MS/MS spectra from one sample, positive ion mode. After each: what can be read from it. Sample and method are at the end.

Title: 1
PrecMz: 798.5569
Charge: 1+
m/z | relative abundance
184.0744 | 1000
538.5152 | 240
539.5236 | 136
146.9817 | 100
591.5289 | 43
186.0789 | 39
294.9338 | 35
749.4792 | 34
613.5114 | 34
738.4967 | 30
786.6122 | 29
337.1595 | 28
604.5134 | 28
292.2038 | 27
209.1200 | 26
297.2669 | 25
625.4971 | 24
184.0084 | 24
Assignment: Ion C40H81NO12P+, likely [M+H]+ of C40H80NO12P; structure open. Confidence 0.94. tR 7.0 min.

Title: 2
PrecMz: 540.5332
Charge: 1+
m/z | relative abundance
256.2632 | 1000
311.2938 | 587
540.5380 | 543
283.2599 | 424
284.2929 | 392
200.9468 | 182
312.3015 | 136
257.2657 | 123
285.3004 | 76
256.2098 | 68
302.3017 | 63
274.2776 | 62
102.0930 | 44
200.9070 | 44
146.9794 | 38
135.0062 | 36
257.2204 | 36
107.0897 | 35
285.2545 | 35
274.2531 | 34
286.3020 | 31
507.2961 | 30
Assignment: The ion is C34H70NO3+. Confidence 0.99. tR 7.9 min.
Assigned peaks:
540.5380: precursor
311.2938: C20H39O2+
284.2929: C18H38NO+
283.2599: C18H35O2+
256.2632: C16H34NO+

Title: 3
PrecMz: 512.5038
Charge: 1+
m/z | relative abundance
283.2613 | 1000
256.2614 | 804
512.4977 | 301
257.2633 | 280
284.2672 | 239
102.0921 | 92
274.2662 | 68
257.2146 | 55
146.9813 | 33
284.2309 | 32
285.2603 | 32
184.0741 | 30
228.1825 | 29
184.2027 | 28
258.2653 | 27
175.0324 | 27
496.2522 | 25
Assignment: The ion is C32H66NO3+. Confidence 0.94. tR 7.6 min.
Assigned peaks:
512.4977: precursor
283.2613: C18H35O2+
256.2614: C16H34NO+
102.0921: C5H12NO+

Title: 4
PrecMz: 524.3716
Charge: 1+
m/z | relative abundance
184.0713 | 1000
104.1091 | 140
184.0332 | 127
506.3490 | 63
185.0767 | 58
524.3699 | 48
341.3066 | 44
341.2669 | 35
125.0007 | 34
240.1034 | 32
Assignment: The ion is C26H55NO7P+. Confidence 1.00. tR 6.4 min.
Assigned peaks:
524.3699: precursor
341.3066: C21H41O3+
184.0713: C5H15NO4P+

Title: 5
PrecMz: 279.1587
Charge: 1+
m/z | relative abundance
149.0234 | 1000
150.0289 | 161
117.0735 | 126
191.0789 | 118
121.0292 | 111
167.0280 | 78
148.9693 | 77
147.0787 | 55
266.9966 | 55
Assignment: Ion C16H23O4+, likely [M+H]+ of C16H22O4; structure open. Confidence 0.95. tR 6.4 min.
Assigned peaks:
149.0234: C8H5O3+
147.0787: C10H11O+
121.0292: C7H5O2+
Possible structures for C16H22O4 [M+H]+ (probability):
Diisobutyl phthalate, CC(C)COC(=O)c1ccccc1C(=O)OCC(C)C 30%
di-sec-butyl phthalate, CCC(C)OC(=O)c1ccccc1C(=O)OC(C)CC 5%
none of these 65%

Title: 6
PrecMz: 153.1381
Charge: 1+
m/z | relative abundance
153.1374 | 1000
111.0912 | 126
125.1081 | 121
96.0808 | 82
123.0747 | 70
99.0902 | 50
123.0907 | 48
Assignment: The ion is C9H17N2+. Confidence 1.00. tR 11.3 min.
Assigned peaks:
153.1374: precursor
125.1081: C7H13N2+
123.0907: C7H11N2+
111.0912: C6H11N2+
99.0902: C5H11N2+
96.0808: C6H10N+

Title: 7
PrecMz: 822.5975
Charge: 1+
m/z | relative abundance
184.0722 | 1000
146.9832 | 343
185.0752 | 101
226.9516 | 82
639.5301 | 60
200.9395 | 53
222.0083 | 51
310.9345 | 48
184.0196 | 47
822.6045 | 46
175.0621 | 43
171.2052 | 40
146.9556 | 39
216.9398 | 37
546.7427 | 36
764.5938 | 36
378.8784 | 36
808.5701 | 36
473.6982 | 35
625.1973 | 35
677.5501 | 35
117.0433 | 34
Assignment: Tentative composition C47H85NO8P+. tR 8.4 min.
Assigned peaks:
822.6045: precursor
184.0722: C5H15NO4P+
146.9832: C4H4O4P+

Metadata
Mass spectrometer: maXis
Run type: blank
Method: positive mode LC-MS/MS, maXis
Dataset: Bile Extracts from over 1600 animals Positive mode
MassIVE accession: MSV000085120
